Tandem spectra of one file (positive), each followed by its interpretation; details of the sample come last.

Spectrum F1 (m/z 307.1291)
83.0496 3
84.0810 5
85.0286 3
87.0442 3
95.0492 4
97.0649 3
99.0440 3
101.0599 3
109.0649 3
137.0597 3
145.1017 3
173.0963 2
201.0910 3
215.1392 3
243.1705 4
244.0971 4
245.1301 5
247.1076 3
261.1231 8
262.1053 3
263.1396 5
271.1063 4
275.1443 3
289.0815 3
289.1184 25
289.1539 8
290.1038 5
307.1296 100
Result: Ion formula C15H19N2O5+; adduct and structure open. (p = 0.99). It comes off at 2.4 min.
Peaks:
- 83.0496 = C5H7O+
- 84.0810 = C5H10N+
- 85.0286 = C4H5O2+
- 87.0442 = C4H7O2+
- 95.0492 = C6H7O+
- 97.0649 = C6H9O+
- 99.0440 = C5H7O2+
- 101.0599 = C5H9O2+
- 109.0649 = C7H9O+
- 137.0597 = C8H9O2+
- 145.1017 = C11H13+
- 173.0963 = C12H13O+
- 201.0910 = C13H13O2+
- 244.0971 = C14H14NO3+ (CH5NO2 lost)
- 247.1076 = C13H15N2O3+ (C2H4O2 lost)
- 261.1231 = C14H17N2O3+ (CH2O2 lost)
- 263.1396 = C14H19N2O3+ (CO2 lost)
- 289.1184 = C15H17N2O4+ (H2O lost)
- 307.1296 = precursor

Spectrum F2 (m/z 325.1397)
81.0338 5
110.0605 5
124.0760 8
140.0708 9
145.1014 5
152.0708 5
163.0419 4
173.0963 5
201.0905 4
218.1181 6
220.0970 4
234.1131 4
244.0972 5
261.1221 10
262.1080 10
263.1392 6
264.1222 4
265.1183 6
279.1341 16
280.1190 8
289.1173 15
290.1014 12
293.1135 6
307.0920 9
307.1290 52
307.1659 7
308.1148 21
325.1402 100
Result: Ion formula C15H21N2O6+; adduct and structure open. (p = 0.99). It comes off at 2.4 min.
Peaks:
- 81.0338 = C5H5O+
- 110.0605 = C6H8NO+
- 124.0760 = C7H10NO+
- 140.0708 = C7H10NO2+
- 145.1014 = C11H13+
- 152.0708 = C8H10NO2+
- 173.0963 = C12H13O+
- 201.0905 = C13H13O2+
- 218.1181 = C13H16NO2+
- 220.0970 = C12H14NO3+
- 234.1131 = C13H16NO3+ (C2H5NO3 lost)
- 244.0972 = C14H14NO3+ (CH7NO3 lost)
- 262.1080 = C14H16NO4+ (CH5NO2 lost)
- 263.1392 = C14H19N2O3+ (CH2O3 lost)
- 265.1183 = C13H17N2O4+ (C2H4O2 lost)
- 279.1341 = C14H19N2O4+ (CH2O2 lost)
- 280.1190 = C14H18NO5+ (CH3NO lost)
- 293.1135 = C14H17N2O5+ (CH4O lost)
- 307.1290 = C15H19N2O5+ (H2O lost)
- 325.1402 = precursor

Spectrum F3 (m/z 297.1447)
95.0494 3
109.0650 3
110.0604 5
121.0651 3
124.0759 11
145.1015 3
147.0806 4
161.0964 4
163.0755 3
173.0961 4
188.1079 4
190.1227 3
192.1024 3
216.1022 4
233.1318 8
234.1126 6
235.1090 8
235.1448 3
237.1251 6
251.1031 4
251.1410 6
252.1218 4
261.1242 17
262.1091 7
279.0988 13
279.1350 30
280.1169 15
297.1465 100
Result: Ion formula C14H21N2O5+; adduct and structure open. (p = 0.99). It comes off at 2.5 min.
Peaks:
- 95.0494 = C6H7O+
- 109.0650 = C7H9O+
- 110.0604 = C6H8NO+
- 121.0651 = C8H9O+
- 124.0759 = C7H10NO+
- 145.1015 = C11H13+
- 147.0806 = C10H11O+
- 161.0964 = C11H13O+
- 163.0755 = C10H11O2+
- 173.0961 = C12H13O+
- 188.1079 = C12H14NO+
- 190.1227 = C12H16NO+
- 192.1024 = C11H14NO2+
- 216.1022 = C13H14NO2+ (CH7NO3 lost)
- 234.1126 = C13H16NO3+ (CH5NO2 lost)
- 235.1090 = C12H15N2O3+ (C2H6O2 lost)
- 235.1448 = C13H19N2O2+ (CH2O3 lost)
- 251.1031 = C12H15N2O4+ (C2H6O lost)
- 261.1242 = C14H17N2O3+ (2 H2O lost)
- 279.1350 = C14H19N2O4+ (H2O lost)
- 297.1465 = precursor

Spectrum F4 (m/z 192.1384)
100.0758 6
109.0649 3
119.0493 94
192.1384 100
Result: Ion formula C12H18NO+; adduct and structure open. Likely class: Benzene and substituted derivatives. (p = 1.00). It comes off at 2.5 min.
Peaks:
- 100.0758 = C5H10NO+ (C7H8 lost)
- 119.0493 = C8H7O+ (C4H11N lost)
- 192.1384 = precursor

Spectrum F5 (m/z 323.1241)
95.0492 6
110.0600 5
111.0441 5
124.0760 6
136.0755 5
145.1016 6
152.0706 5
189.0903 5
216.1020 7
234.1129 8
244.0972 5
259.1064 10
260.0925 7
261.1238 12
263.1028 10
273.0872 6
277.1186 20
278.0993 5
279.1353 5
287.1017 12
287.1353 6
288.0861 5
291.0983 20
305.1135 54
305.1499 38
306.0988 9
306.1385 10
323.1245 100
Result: Ion formula C15H19N2O6+; adduct and structure open. (p = 0.99). It comes off at 2.5 min.
Peaks:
- 95.0492 = C6H7O+
- 110.0600 = C6H8NO+
- 111.0441 = C6H7O2+
- 124.0760 = C7H10NO+
- 136.0755 = C8H10NO+
- 145.1016 = C11H13+
- 152.0706 = C8H10NO2+
- 189.0903 = C12H13O2+
- 216.1020 = C13H14NO2+
- 234.1129 = C13H16NO3+ (C2H3NO3 lost)
- 244.0972 = C14H14NO3+ (CH5NO3 lost)
- 260.0925 = C14H14NO4+ (CH5NO2 lost)
- 261.1238 = C14H17N2O3+ (CH2O3 lost)
- 263.1028 = C13H15N2O4+ (C2H4O2 lost)
- 273.0872 = C14H13N2O4+ (CH6O2 lost)
- 277.1186 = C14H17N2O4+ (CH2O2 lost)
- 288.0861 = C15H14NO5+ (H2O + NH3 lost)
- 291.0983 = C14H15N2O5+ (CH4O lost)
- 305.1135 = C15H17N2O5+ (H2O lost)
- 323.1245 = precursor

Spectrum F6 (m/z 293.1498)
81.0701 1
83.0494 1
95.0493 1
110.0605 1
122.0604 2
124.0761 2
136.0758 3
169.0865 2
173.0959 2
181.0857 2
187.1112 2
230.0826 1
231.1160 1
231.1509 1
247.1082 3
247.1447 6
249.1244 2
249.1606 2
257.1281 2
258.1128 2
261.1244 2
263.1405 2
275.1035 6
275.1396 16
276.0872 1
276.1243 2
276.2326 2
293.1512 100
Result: Ion formula C15H21N2O4+; adduct and structure open. (p = 1.00). It comes off at 2.5 min.
Peaks:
- 81.0701 = C6H9+
- 83.0494 = C5H7O+
- 95.0493 = C6H7O+
- 110.0605 = C6H8NO+
- 122.0604 = C7H8NO+
- 124.0761 = C7H10NO+
- 136.0758 = C8H10NO+
- 169.0865 = C9H13O3+
- 173.0959 = C12H13O+
- 181.0857 = C10H13O3+
- 187.1112 = C13H15O+
- 247.1082 = C13H15N2O3+ (C2H6O lost)
- 247.1447 = C14H19N2O2+ (CH2O2 lost)
- 249.1244 = C13H17N2O3+ (C2H4O lost)
- 249.1606 = C14H21N2O2+ (CO2 lost)
- 257.1281 = C15H17N2O2+ (2 H2O lost)
- 258.1128 = C15H16NO3+ (H2O + NH3 lost)
- 261.1244 = C14H17N2O3+ (CH4O lost)
- 275.1396 = C15H19N2O3+ (H2O lost)
- 276.1243 = C15H18NO4+ (NH3 lost)
- 293.1512 = precursor

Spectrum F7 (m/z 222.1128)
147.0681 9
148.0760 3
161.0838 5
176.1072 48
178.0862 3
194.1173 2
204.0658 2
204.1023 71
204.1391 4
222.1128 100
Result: Ion C12H16NO3+, likely [M+H]+ of C12H15NO3; structure open. (p = 0.92). It comes off at 2.6 min.
Peaks:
- 147.0681 = C9H9NO+•
- 148.0760 = C9H10NO+ (C3H6O2 lost)
- 176.1072 = C11H14NO+ (CH2O2 lost)
- 178.0862 = C10H12NO2+ (C2H4O lost)
- 204.1023 = C12H14NO2+ (H2O lost)
- 222.1128 = precursor

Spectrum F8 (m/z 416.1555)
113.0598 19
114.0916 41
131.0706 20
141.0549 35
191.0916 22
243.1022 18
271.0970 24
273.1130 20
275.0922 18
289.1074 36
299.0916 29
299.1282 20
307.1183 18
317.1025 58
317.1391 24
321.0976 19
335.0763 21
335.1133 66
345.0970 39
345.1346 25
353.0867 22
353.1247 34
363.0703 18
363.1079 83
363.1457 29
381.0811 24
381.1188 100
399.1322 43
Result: Ion formula C18H26NO10+; adduct and structure open. (p = 1.00). It comes off at 2.6 min.
Peaks:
- 113.0598 = C6H9O2+
- 131.0706 = C6H11O3+
- 141.0549 = C7H9O3+
- 191.0916 = C8H15O5+
- 243.1022 = C15H15O3+
- 271.0970 = C16H15O4+
- 273.1130 = C16H17O4+
- 275.0922 = C15H15O5+
- 289.1074 = C16H17O5+
- 299.0916 = C17H15O5+
- 307.1183 = C16H19O6+
- 317.1025 = C17H17O6+ (CH9NO4 lost)
- 321.0976 = C16H17O7+ (C2H9NO3 lost)
- 335.0763 = C16H15O8+ (C2H11NO2 lost)
- 335.1133 = C17H19O7+ (CH7NO3 lost)
- 345.0970 = C18H17O7+ (H9NO3 lost)
- 353.0867 = C16H17O9+ (C2H9NO lost)
- 363.1079 = C18H19O8+ (2 H2O + NH3 lost)
- 381.1188 = C18H21O9+ (H2O + NH3 lost)

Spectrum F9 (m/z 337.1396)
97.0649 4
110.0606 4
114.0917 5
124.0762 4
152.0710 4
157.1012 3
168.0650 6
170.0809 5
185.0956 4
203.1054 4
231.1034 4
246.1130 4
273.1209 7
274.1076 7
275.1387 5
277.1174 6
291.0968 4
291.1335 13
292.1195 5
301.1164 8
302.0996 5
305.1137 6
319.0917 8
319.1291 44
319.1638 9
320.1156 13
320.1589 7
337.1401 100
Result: Ion formula C16H21N2O6+; adduct and structure open. (p = 0.96). It comes off at 2.6 min.
Peaks:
- 97.0649 = C6H9O+
- 110.0606 = C6H8NO+
- 114.0917 = C6H12NO+
- 124.0762 = C7H10NO+
- 152.0710 = C8H10NO2+
- 157.1012 = C12H13+
- 168.0650 = C8H10NO3+
- 170.0809 = C8H12NO3+
- 185.0956 = C13H13O+
- 246.1130 = C14H16NO3+ (C2H5NO3 lost)
- 273.1209 = C12H19NO6+•
- 274.1076 = C15H16NO4+ (CH5NO2 lost)
- 275.1387 = C15H19N2O3+ (CH2O3 lost)
- 291.1335 = C15H19N2O4+ (CH2O2 lost)
- 305.1137 = C15H17N2O5+ (CH4O lost)
- 319.1291 = C16H19N2O5+ (H2O lost)
- 337.1401 = precursor

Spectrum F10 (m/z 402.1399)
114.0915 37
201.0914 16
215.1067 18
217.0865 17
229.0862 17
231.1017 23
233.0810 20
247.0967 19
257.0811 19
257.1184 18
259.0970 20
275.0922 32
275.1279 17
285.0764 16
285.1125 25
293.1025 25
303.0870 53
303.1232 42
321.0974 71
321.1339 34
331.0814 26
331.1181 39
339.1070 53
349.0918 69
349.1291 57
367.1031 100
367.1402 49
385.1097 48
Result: Ion formula C17H24NO10+; adduct and structure open. (p = 0.99). It comes off at 2.6 min.
Peaks:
- 201.0914 = C13H13O2+
- 215.1067 = C14H15O2+
- 217.0865 = C13H13O3+
- 229.0862 = C14H13O3+
- 231.1017 = C14H15O3+
- 233.0810 = C13H13O4+
- 247.0967 = C14H15O4+
- 257.0811 = C15H13O4+
- 257.1184 = C16H17O3+
- 259.0970 = C15H15O4+
- 275.0922 = C15H15O5+
- 275.1279 = C16H19O4+
- 285.0764 = C16H13O5+
- 293.1025 = C15H17O6+
- 303.0870 = C16H15O6+ (CH9NO4 lost)
- 321.0974 = C16H17O7+ (CH7NO3 lost)
- 331.0814 = C17H15O7+ (H9NO3 lost)
- 339.1070 = C16H19O8+ (CH5NO2 lost)
- 349.0918 = C17H17O8+ (2 H2O + NH3 lost)
- 367.1031 = C17H19O9+ (H2O + NH3 lost)

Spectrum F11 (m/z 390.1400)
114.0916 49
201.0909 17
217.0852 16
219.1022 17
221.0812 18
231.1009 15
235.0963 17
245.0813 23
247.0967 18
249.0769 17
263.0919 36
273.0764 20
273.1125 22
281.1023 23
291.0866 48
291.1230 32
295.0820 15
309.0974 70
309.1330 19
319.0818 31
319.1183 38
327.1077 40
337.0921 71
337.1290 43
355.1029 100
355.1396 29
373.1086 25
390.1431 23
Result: Ion formula C16H24NO10+; adduct and structure open. (p = 1.00). It comes off at 2.7 min.
Peaks:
- 201.0909 = C13H13O2+
- 217.0852 = C13H13O3+
- 219.1022 = C13H15O3+
- 221.0812 = C12H13O4+
- 231.1009 = C14H15O3+
- 235.0963 = C13H15O4+
- 245.0813 = C14H13O4+
- 247.0967 = C14H15O4+
- 249.0769 = C13H13O5+
- 263.0919 = C14H15O5+
- 273.0764 = C15H13O5+
- 281.1023 = C14H17O6+
- 291.0866 = C15H15O6+ (CH9NO4 lost)
- 295.0820 = C14H15O7+ (C2H9NO3 lost)
- 309.0974 = C15H17O7+ (CH7NO3 lost)
- 319.0818 = C16H15O7+ (H9NO3 lost)
- 327.1077 = C15H19O8+ (CH5NO2 lost)
- 337.0921 = C16H17O8+ (2 H2O + NH3 lost)
- 355.1029 = C16H19O9+ (H2O + NH3 lost)
- 390.1431 = precursor

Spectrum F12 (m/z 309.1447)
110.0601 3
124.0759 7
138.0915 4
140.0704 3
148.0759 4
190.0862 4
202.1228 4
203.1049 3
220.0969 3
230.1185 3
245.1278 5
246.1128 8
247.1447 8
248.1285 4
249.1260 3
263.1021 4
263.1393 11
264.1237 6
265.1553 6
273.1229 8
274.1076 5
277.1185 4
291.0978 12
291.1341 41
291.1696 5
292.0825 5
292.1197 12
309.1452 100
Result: Ion formula C15H21N2O5+; adduct and structure open. (p = 0.99). It comes off at 2.9 min.
Peaks:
- 110.0601 = C6H8NO+
- 124.0759 = C7H10NO+
- 138.0915 = C8H12NO+
- 140.0704 = C7H10NO2+
- 148.0759 = C9H10NO+
- 190.0862 = C11H12NO2+
- 202.1228 = C13H16NO+
- 220.0969 = C12H14NO3+ (C3H7NO2 lost)
- 230.1185 = C14H16NO2+ (CH5NO3 lost)
- 245.1278 = C14H17N2O2+ (CH2O2 + H2O lost)
- 246.1128 = C14H16NO3+ (CH5NO2 lost)
- 247.1447 = C14H19N2O2+ (CH2O3 lost)
- 248.1285 = C14H18NO3+ (CH3NO2 lost)
- 263.1021 = C13H15N2O4+ (C2H6O lost)
- 263.1393 = C14H19N2O3+ (CH2O2 lost)
- 264.1237 = C14H18NO4+ (CH3NO lost)
- 265.1553 = C14H21N2O3+ (CO2 lost)
- 273.1229 = C15H17N2O3+ (2 H2O lost)
- 274.1076 = C15H16NO4+ (H2O + NH3 lost)
- 277.1185 = C14H17N2O4+ (CH4O lost)
- 291.1341 = C15H19N2O4+ (H2O lost)
- 309.1452 = precursor

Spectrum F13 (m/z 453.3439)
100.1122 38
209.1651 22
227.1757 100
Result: Ion formula C24H45N4O4+; adduct and structure open. (p = 0.91). It comes off at 2.9 min.
Peaks:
- 100.1122 = C6H14N+
- 209.1651 = C12H21N2O+
- 227.1757 = C12H23N2O2+

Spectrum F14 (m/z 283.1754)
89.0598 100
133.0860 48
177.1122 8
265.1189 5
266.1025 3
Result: Level 2: Hexaethylene glycol | C12H26O7 | [M+H]+ | OCCOCCOCCOCCOCCOCCO. Belongs to Organooxygen compounds. It comes off at 2.9 min.
Peaks:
- 89.0598 = C4H9O2+
- 133.0860 = C6H13O3+
- 177.1122 = C8H17O4+

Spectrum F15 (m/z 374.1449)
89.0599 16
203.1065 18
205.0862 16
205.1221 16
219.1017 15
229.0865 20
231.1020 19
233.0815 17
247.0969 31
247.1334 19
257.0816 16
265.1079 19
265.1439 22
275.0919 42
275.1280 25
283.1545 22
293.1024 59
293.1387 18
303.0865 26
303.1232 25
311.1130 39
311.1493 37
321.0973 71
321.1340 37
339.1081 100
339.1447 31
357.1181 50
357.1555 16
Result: Ion C16H24NO9+, likely [M+NH4]+ of C16H20O9; structure open. (p = 0.97). It comes off at 2.9 min.
Peaks:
- 89.0599 = C4H9O2+
- 203.1065 = C13H15O2+
- 205.0862 = C12H13O3+
- 205.1221 = C13H17O2+
- 219.1017 = C13H15O3+
- 229.0865 = C14H13O3+
- 231.1020 = C14H15O3+
- 233.0815 = C13H13O4+
- 247.0969 = C14H15O4+
- 247.1334 = C15H19O3+
- 257.0816 = C15H13O4+
- 265.1079 = C14H17O5+
- 265.1439 = C15H21O4+
- 275.0919 = C15H15O5+ (CH9NO4 lost)
- 283.1545 = C15H23O5+ (CHNO4 lost)
- 293.1024 = C15H17O6+ (CH7NO3 lost)
- 303.0865 = C16H15O6+ (H9NO3 lost)
- 311.1130 = C15H19O7+ (CH5NO2 lost)
- 321.0973 = C16H17O7+ (2 H2O + NH3 lost)
- 339.1081 = C16H19O8+ (H2O + NH3 lost)
- 357.1181 = C16H21O9+ (NH3 lost)

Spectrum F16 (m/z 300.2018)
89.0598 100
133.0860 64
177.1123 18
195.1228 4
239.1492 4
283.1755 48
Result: [M+NH4]+ of C12H26O7: Hexaethylene glycol, OCCOCCOCCOCCOCCOCCO. (p = 0.95). It comes off at 2.9 min.
Peaks:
- 89.0598 = C4H9O2+
- 133.0860 = C6H13O3+
- 283.1755 = C12H27O7+ (NH3 lost)
Possible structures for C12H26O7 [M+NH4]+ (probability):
- 95% Hexaethylene glycol, OCCOCCOCCOCCOCCOCCO
- 5% none of these

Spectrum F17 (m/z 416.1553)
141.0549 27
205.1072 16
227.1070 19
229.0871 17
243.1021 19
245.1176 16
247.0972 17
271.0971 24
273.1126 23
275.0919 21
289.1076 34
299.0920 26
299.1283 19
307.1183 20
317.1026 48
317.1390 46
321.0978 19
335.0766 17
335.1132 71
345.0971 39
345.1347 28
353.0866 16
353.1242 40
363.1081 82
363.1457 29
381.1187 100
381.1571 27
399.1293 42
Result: Ion C18H26NO10+, likely [M+NH4]+ of C18H22O10; structure open. (p = 0.97). It comes off at 2.9 min.
Peaks:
- 141.0549 = C7H9O3+
- 205.1072 = C9H17O5+
- 227.1070 = C15H15O2+
- 243.1021 = C15H15O3+
- 245.1176 = C15H17O3+
- 247.0972 = C14H15O4+
- 271.0971 = C16H15O4+
- 273.1126 = C16H17O4+
- 275.0919 = C15H15O5+
- 289.1076 = C16H17O5+
- 299.0920 = C17H15O5+
- 307.1183 = C16H19O6+
- 317.1026 = C17H17O6+ (CH9NO4 lost)
- 321.0978 = C16H17O7+ (C2H9NO3 lost)
- 335.0766 = C16H15O8+ (C2H11NO2 lost)
- 335.1132 = C17H19O7+ (CH7NO3 lost)
- 345.0971 = C18H17O7+ (H9NO3 lost)
- 353.0866 = C16H17O9+ (C2H9NO lost)
- 353.1242 = C17H21O8+ (CH5NO2 lost)
- 363.1081 = C18H19O8+ (2 H2O + NH3 lost)
- 381.1187 = C18H21O9+ (H2O + NH3 lost)
- 399.1293 = C18H23O10+ (NH3 lost)

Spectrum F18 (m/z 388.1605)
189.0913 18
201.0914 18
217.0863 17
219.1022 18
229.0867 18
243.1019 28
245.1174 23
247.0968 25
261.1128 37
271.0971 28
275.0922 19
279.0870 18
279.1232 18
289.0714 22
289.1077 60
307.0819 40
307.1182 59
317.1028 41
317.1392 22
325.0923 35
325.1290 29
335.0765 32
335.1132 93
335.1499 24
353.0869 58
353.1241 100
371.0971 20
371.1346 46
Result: Ion C17H26NO9+, likely [M+NH4]+ of C17H22O9; structure open. (p = 0.99). It comes off at 3.0 min.
Peaks:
- 189.0913 = C12H13O2+
- 201.0914 = C13H13O2+
- 219.1022 = C13H15O3+
- 229.0867 = C14H13O3+
- 243.1019 = C15H15O3+
- 245.1174 = C15H17O3+
- 247.0968 = C14H15O4+
- 261.1128 = C15H17O4+
- 271.0971 = C16H15O4+
- 275.0922 = C15H15O5+
- 279.0870 = C14H15O6+
- 279.1232 = C15H19O5+
- 289.0714 = C15H13O6+ (C2H13NO3 lost)
- 289.1077 = C16H17O5+ (CH9NO4 lost)
- 307.0819 = C15H15O7+ (C2H11NO2 lost)
- 307.1182 = C16H19O6+ (CH7NO3 lost)
- 317.1028 = C17H17O6+ (H9NO3 lost)
- 325.0923 = C15H17O8+ (C2H9NO lost)
- 325.1290 = C16H21O7+ (CH5NO2 lost)
- 335.1132 = C17H19O7+ (2 H2O + NH3 lost)
- 353.1241 = C17H21O8+ (H2O + NH3 lost)
- 371.1346 = C17H23O9+ (NH3 lost)

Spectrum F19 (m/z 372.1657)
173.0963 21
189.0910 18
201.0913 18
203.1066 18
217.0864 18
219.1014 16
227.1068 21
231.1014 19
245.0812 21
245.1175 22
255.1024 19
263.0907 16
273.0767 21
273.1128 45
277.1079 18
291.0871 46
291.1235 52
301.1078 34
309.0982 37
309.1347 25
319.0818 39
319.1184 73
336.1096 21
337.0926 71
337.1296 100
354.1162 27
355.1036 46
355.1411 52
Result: Ion C17H26NO8+, likely [M+NH4]+ of C17H22O8; structure open. (p = 0.98). It comes off at 3.0 min.
Peaks:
- 173.0963 = C12H13O+
- 189.0910 = C12H13O2+
- 201.0913 = C13H13O2+
- 203.1066 = C13H15O2+
- 219.1014 = C13H15O3+
- 227.1068 = C15H15O2+
- 231.1014 = C14H15O3+
- 245.0812 = C14H13O4+
- 245.1175 = C15H17O3+
- 255.1024 = C16H15O3+
- 263.0907 = C14H15O5+
- 273.0767 = C15H13O5+ (C2H13NO3 lost)
- 273.1128 = C16H17O4+ (CH9NO4 lost)
- 277.1079 = C15H17O5+ (C2H9NO3 lost)
- 291.0871 = C15H15O6+ (C2H11NO2 lost)
- 291.1235 = C16H19O5+ (CH7NO3 lost)
- 301.1078 = C17H17O5+ (H9NO3 lost)
- 309.0982 = C15H17O7+ (C2H9NO lost)
- 319.1184 = C17H19O6+ (2 H2O + NH3 lost)
- 337.1296 = C17H21O7+ (H2O + NH3 lost)

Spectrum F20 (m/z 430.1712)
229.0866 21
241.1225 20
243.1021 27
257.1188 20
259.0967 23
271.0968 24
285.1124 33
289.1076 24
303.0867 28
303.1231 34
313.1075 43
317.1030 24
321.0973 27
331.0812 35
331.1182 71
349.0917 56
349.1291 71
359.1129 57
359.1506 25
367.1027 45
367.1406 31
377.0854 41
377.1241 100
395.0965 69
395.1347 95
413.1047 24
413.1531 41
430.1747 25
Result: Ion C19H28NO10+, likely [M+NH4]+ of C19H24O10; structure open. (p = 0.99). It comes off at 3.0 min.
Peaks:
- 229.0866 = C14H13O3+
- 241.1225 = C16H17O2+
- 271.0968 = C16H15O4+
- 285.1124 = C17H17O4+
- 289.1076 = C16H17O5+
- 303.0867 = C16H15O6+
- 303.1231 = C17H19O5+
- 313.1075 = C18H17O5+
- 317.1030 = C17H17O6+
- 321.0973 = C16H17O7+
- 331.0812 = C17H15O7+ (C2H13NO3 lost)
- 331.1182 = C18H19O6+ (CH9NO4 lost)
- 349.0917 = C17H17O8+ (C2H11NO2 lost)
- 349.1291 = C18H21O7+ (CH7NO3 lost)
- 359.1129 = C19H19O7+ (H9NO3 lost)
- 367.1027 = C17H19O9+ (C2H9NO lost)
- 377.1241 = C19H21O8+ (2 H2O + NH3 lost)
- 395.1347 = C19H23O9+ (H2O + NH3 lost)
- 430.1747 = precursor

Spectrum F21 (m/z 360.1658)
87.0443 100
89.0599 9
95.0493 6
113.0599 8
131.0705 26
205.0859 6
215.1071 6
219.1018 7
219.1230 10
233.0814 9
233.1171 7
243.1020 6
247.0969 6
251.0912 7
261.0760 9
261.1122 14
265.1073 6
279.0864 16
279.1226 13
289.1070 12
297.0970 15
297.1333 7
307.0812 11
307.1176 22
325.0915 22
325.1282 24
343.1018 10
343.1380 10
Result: Ion C16H26NO8+, likely [M+NH4]+ of C16H22O8; structure open. (p = 0.72). It comes off at 3.1 min.
Peaks:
- 87.0443 = C4H7O2+
- 89.0599 = C4H9O2+
- 95.0493 = C6H7O+
- 113.0599 = C6H9O2+
- 131.0705 = C6H11O3+
- 215.1071 = C14H15O2+
- 219.1018 = C13H15O3+
- 219.1230 = C10H19O5+
- 233.0814 = C13H13O4+
- 233.1171 = C14H17O3+
- 243.1020 = C15H15O3+
- 247.0969 = C14H15O4+
- 251.0912 = C13H15O5+
- 261.0760 = C14H13O5+ (C2H13NO3 lost)
- 261.1122 = C15H17O4+ (CH9NO4 lost)
- 265.1073 = C14H17O5+ (C2H9NO3 lost)
- 279.0864 = C14H15O6+ (C2H11NO2 lost)
- 279.1226 = C15H19O5+ (CH7NO3 lost)
- 289.1070 = C16H17O5+ (H9NO3 lost)
- 297.0970 = C14H17O7+ (C2H9NO lost)
- 297.1333 = C15H21O6+ (CH5NO2 lost)
- 307.1176 = C16H19O6+ (2 H2O + NH3 lost)
- 325.1282 = C16H21O7+ (H2O + NH3 lost)

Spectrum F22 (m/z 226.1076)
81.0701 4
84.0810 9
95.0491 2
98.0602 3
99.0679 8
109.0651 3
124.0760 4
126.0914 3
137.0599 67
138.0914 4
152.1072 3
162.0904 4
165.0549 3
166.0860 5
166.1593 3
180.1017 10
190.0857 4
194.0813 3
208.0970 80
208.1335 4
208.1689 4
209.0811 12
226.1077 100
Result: Ion C11H16NO4+, likely [M+H]+ of C11H15NO4; structure open. (p = 0.89). It comes off at 3.2 min.
Peaks:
- 81.0701 = C6H9+
- 84.0810 = C5H10N+
- 98.0602 = C5H8NO+
- 109.0651 = C7H9O+
- 124.0760 = C7H10NO+
- 137.0599 = C8H9O2+ (C3H7NO2 lost)
- 138.0914 = C8H12NO+ (C3H4O3 lost)
- 165.0549 = C9H9O3+ (C2H7NO lost)
- 166.0860 = C9H12NO2+ (C2H4O2 lost)
- 180.1017 = C10H14NO2+ (CH2O2 lost)
- 190.0857 = C11H12NO2+ (2 H2O lost)
- 208.0970 = C11H14NO3+ (H2O lost)
- 209.0811 = C11H13O4+ (NH3 lost)
- 226.1077 = precursor

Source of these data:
Source given for the study: environmental samples
Instrument: Q Exactive
Study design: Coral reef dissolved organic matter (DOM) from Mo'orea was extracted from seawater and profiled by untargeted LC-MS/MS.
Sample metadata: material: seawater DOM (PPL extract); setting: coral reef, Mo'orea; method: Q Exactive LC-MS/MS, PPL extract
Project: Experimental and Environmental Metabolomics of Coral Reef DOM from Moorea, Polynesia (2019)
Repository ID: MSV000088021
